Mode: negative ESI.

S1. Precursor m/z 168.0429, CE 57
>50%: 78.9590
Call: Likely formula C4H12NO4P ([M-H]-, ion C4H11NO4P-). Likely class: Organic phosphoric acids and derivatives. It comes off at 565 s.
Peak formulas, by exact mass: 78.9590 O3P- (loss of C4H11NO)
Structure candidates for C4H12NO4P [M-H]-, most likely first: 0.46 Demanyl phosphate, CN(C)CCOP(=O)(O)O; 0.09 2-(ethylamino)ethyl dihydrogen phosphate, CCNCCOP(=O)(O)O; 0.03 (2-amino-2-methylpropyl) dihydrogen phosphate, CC(C)(N)COP(=O)(O)O; 0.42 none of these

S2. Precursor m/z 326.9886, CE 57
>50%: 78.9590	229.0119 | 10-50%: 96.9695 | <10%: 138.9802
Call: Ion formula C5H13O12P2-; adduct and structure open. It comes off at 557 s.
Peak formulas, by exact mass: 78.9590 O3P-; 96.9695 H2O4P-; 138.9802 C2H4O5P-; 229.0119 C5H10O8P- (loss of H3PO4)

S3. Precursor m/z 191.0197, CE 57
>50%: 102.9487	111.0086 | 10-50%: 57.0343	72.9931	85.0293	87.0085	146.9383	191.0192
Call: [M-H]- of Citric acid (C6H8O7); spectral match. O=C(O)CC(O)(CC(=O)O)C(=O)O. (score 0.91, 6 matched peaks). It comes off at 548 s.
Peak formulas, by exact mass: 57.0343 C3H5O-; 85.0293 C4H5O2-; 87.0085 C3H3O3-; 111.0086 C5H3O3- (loss of CH4O4); 191.0192 precursor

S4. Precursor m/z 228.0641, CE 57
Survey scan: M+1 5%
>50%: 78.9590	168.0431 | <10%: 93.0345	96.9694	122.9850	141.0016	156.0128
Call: Ion formula C6H15NO6P-; adduct and structure open. It comes off at 564 s.
Peak formulas, by exact mass: 78.9590 O3P-; 122.9850 C2H4O4P-; 168.0431 C4H11NO4P- (loss of C2H4O2)

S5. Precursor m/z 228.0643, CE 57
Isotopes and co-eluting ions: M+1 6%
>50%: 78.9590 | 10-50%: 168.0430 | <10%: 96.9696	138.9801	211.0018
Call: Ion formula C6H15NO6P-; adduct and structure open. It comes off at 551 s.
Peak formulas, by exact mass: 78.9590 O3P-; 96.9696 H2O4P-; 168.0430 C4H11NO4P- (loss of C2H4O2)

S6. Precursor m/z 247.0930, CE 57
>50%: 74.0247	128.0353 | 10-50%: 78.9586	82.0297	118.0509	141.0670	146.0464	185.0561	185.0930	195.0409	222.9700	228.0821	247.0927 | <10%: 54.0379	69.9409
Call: Ion formula C9H15N2O6-; adduct and structure open. Likely class: Carboxylic acids and derivatives. It comes off at 561 s.
Peak formulas, by exact mass: 74.0247 C2H4NO2-; 82.0297 C4H4NO-; 118.0509 C4H8NO3-; 128.0353 C5H6NO3-; 141.0670 C6H9N2O2-; 146.0464 C5H8NO4-; 185.0561 C7H9N2O4- (loss of C2H6O2); 185.0930 C8H13N2O3- (loss of CH2O3); 195.0409 C8H7N2O4- (loss of CH8O2); 247.0927 precursor

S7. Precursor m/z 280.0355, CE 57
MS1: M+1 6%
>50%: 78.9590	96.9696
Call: The ion is best explained as C5H16NO8P2-. It comes off at 577 s.
Peak formulas, by exact mass: 78.9590 O3P-; 96.9696 H2O4P-

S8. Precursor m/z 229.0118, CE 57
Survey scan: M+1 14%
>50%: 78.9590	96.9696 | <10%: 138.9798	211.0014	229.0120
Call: Ion formula C5H10O8P-; adduct and structure open. It comes off at 560 s.
Peak formulas, by exact mass: 78.9590 O3P-; 96.9696 H2O4P-; 138.9798 C2H4O5P- (loss of C3H6O3); 211.0014 C5H8O7P- (loss of H2O); 229.0120 precursor

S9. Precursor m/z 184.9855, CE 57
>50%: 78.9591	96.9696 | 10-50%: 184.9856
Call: Likely formula C3H7O7P ([M-H]-, ion C3H6O7P-). It comes off at 561 s.
Peak formulas, by exact mass: 78.9591 O3P-; 96.9696 H2O4P- (loss of C3H4O3); 184.9856 precursor
Structure candidates for C3H7O7P [M-H]-, most likely first: 0.30 3-phosphoglyceric acid, O=C(O)C(O)COP(=O)(O)O; 0.15 2-phosphoglyceric acid, O=C(O)C(CO)OP(=O)(O)O; 0.06 phosphono 2,3-dihydroxypropanoate, O=C(OP(=O)(O)O)C(O)CO; 0.49 none of these

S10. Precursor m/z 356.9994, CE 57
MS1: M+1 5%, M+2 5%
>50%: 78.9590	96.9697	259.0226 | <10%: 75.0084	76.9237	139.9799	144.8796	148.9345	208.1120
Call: Ion formula C6H15O13P2-; adduct and structure open. It comes off at 576 s.
Peak formulas, by exact mass: 75.0084 C2H3O3-; 78.9590 O3P-; 96.9697 H2O4P-; 259.0226 C6H12O9P- (loss of H3PO4)

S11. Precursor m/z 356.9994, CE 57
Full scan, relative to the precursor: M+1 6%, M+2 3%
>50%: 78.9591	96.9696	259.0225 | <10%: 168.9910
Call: Ion formula C6H15O13P2-; adduct and structure open. It comes off at 572 s.
Peak formulas, by exact mass: 78.9591 O3P-; 96.9696 H2O4P-; 168.9910 C3H6O6P-; 259.0225 C6H12O9P- (loss of H3PO4)

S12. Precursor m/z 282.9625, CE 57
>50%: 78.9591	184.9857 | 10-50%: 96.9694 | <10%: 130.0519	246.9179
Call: Ion formula C3H9O11P2-; adduct and structure open. This ion alone may not settle the call. It comes off at 572 s.
Peak formulas, by exact mass: 78.9591 O3P-; 96.9694 H2O4P-; 184.9857 C3H6O7P- (loss of H3PO4)

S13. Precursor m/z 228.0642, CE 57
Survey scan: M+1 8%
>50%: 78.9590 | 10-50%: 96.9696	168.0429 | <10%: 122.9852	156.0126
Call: Ion formula C6H15NO6P-; adduct and structure open. It comes off at 560 s.
Peak formulas, by exact mass: 78.9590 O3P-; 96.9696 H2O4P-; 122.9852 C2H4O4P-; 168.0429 C4H11NO4P- (loss of C2H4O2)

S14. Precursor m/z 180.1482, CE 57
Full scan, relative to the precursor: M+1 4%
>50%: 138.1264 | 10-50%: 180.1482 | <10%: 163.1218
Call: Unknown. It comes off at 568 s.

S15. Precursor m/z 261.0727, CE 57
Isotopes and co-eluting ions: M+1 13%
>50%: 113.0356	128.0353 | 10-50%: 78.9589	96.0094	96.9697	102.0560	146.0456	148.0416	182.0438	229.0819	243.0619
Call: Putatively Asp-Glu (C9H14N2O7, [M-H]-): NC(CC(=O)O)C(=O)NC(CCC(=O)O)C(=O)O Stereochemistry is not determined. (Organic acids and derivatives > Carboxylic acids and derivatives). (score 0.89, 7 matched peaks). It comes off at 569 s.
Peak formulas, by exact mass: 96.0094 C4H2NO2-; 102.0560 C4H8NO2-; 113.0356 C4H5N2O2-; 128.0353 C5H6NO3-; 146.0456 C5H8NO4- from *NC(CCC(=O)O)C(=O)O; 243.0619 C9H11N2O6- (loss of H2O)

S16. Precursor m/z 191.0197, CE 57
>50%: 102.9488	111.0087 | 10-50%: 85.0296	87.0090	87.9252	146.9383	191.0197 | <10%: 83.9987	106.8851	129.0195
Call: Putatively Citric acid (C6H8O7, [M-H]-): O=C(O)CC(O)(CC(=O)O)C(=O)O. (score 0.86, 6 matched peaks). It comes off at 552 s.
Peak formulas, by exact mass: 85.0296 C4H5O2-; 87.0090 C3H3O3-; 111.0087 C5H3O3- (loss of CH4O4); 129.0195 C5H5O4- (loss of CH2O3); 191.0197 precursor

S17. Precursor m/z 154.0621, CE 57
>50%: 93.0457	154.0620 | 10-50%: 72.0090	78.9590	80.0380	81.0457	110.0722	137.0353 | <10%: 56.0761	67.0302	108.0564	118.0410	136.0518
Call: histidine, C6H9N3O2, [M-H]-, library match (level 2). SMILES NC(Cc1cnc[nH]1)C(=O)O. Belongs to Organic acids and derivatives / Carboxylic acids and derivatives. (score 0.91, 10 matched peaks). It comes off at 563 s.
Peak formulas, by exact mass: 67.0302 C3H3N2- (loss of C3H5NO2); 72.0090 C2H2NO2- (loss of C4H6N2); 80.0380 C4H4N2-•; 81.0457 C4H5N2- from *Cc1cnc[nH]1; 93.0457 C5H5N2- (loss of CH3NO2); 108.0564 C5H6N3- (loss of CH2O2); 110.0722 C5H8N3- (loss of CO2); 118.0410 C6H4N3- (loss of 2 H2O); 136.0518 C6H6N3O- (loss of H2O); 137.0353 C6H5N2O2- (loss of NH3); 154.0620 precursor

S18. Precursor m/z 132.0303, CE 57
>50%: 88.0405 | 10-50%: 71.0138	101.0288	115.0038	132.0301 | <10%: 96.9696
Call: Ion formula C4H6NO4-; adduct and structure open. Likely class: Carboxylic acids and derivatives. It comes off at 556 s.
Peak formulas, by exact mass: 71.0138 C3H3O2- (loss of CH3NO2); 88.0405 C3H6NO2- (loss of CO2); 115.0038 C4H3O4- (loss of NH3); 132.0301 precursor

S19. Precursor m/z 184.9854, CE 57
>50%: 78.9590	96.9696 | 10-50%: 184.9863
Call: Likely formula C3H7O7P ([M-H]-, ion C3H6O7P-). It comes off at 570 s.
Peak formulas, by exact mass: 78.9590 O3P-; 96.9696 H2O4P- (loss of C3H4O3); 184.9863 precursor
Structure candidates for C3H7O7P [M-H]-, most likely first: 0.06 3-phosphoglyceric acid, O=C(O)C(O)COP(=O)(O)O; 0.06 2-phosphoglyceric acid, O=C(O)C(CO)OP(=O)(O)O; 0.88 none of these

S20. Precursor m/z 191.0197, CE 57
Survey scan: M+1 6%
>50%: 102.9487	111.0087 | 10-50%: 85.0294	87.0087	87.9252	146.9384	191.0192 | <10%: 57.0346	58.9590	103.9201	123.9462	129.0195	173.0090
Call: Neutral formula C6H8O7 ([M-H]-); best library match Citric acid, SMILES O=C(O)CC(O)(CC(=O)O)C(=O)O. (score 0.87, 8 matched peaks). It comes off at 561 s.
Peak formulas, by exact mass: 57.0346 C3H5O-; 85.0294 C4H5O2-; 87.0087 C3H3O3-; 111.0087 C5H3O3- (loss of CH4O4); 129.0195 C5H5O4- (loss of CH2O3); 173.0090 C6H5O6- (loss of H2O); 191.0192 precursor

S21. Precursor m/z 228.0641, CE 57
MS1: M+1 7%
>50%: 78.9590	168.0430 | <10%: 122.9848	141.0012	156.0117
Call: Ion formula C6H15NO6P-; adduct and structure open. It comes off at 569 s.
Peak formulas, by exact mass: 78.9590 O3P-; 122.9848 C2H4O4P-; 168.0430 C4H11NO4P- (loss of C2H4O2)

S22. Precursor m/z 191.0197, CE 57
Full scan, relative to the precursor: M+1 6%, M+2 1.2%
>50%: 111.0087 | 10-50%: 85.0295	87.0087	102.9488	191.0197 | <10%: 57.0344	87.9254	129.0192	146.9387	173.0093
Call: [M-H]- of Citric acid (C6H8O7); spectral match. O=C(O)CC(O)(CC(=O)O)C(=O)O. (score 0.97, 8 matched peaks). It comes off at 575 s.
Peak formulas, by exact mass: 57.0344 C3H5O-; 85.0295 C4H5O2-; 87.0087 C3H3O3-; 111.0087 C5H3O3- (loss of CH4O4); 129.0192 C5H5O4- (loss of CH2O3); 173.0093 C6H5O6- (loss of H2O); 191.0197 precursor

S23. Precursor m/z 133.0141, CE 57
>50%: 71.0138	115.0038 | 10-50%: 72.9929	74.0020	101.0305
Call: Ion formula C4H5O5-; adduct and structure open. It comes off at 573 s.
Peak formulas, by exact mass: 71.0138 C3H3O2- (loss of CH2O3); 72.9929 C2HO3- (loss of C2H4O2); 115.0038 C4H3O4- (loss of H2O)

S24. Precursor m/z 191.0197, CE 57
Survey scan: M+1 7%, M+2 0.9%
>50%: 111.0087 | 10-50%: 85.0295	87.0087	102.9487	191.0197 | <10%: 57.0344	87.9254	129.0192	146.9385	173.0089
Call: Citric acid, C6H8O7, [M-H]-, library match (level 2). SMILES O=C(O)CC(O)(CC(=O)O)C(=O)O. Belongs to Carboxylic acids and derivatives. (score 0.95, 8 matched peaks). It comes off at 570 s.
Peak formulas, by exact mass: 57.0344 C3H5O-; 85.0295 C4H5O2-; 87.0087 C3H3O3-; 111.0087 C5H3O3- (loss of CH4O4); 129.0192 C5H5O4- (loss of CH2O3); 173.0089 C6H5O6- (loss of H2O); 191.0197 precursor

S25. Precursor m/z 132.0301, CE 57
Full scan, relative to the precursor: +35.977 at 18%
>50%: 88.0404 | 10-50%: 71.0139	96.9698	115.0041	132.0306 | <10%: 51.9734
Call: [M-H]- of C4H7NO4: Aspartic acid, NC(CC(=O)O)C(=O)O. Likely class: Carboxylic acids and derivatives. It comes off at 548 s.
Peak formulas, by exact mass: 71.0139 C3H3O2- (loss of CH3NO2); 88.0404 C3H6NO2- (loss of CO2); 115.0041 C4H3O4- (loss of NH3); 132.0306 precursor
Structure candidates for C4H7NO4 [M-H]-, most likely first: 0.96 Aspartic acid, NC(CC(=O)O)C(=O)O; 0.04 none of these

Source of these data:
Species: Homo sapiens
Instrument: Thermo Q Exactive HF hybrid Orbitrap
Preparation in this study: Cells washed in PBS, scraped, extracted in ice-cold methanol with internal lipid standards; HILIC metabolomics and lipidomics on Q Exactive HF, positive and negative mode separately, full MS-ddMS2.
Time: 4 days
Strain: A549
Treatment: mock infection (DMEM only)
Material: A549 cells
Sample: genotype: Human
Title: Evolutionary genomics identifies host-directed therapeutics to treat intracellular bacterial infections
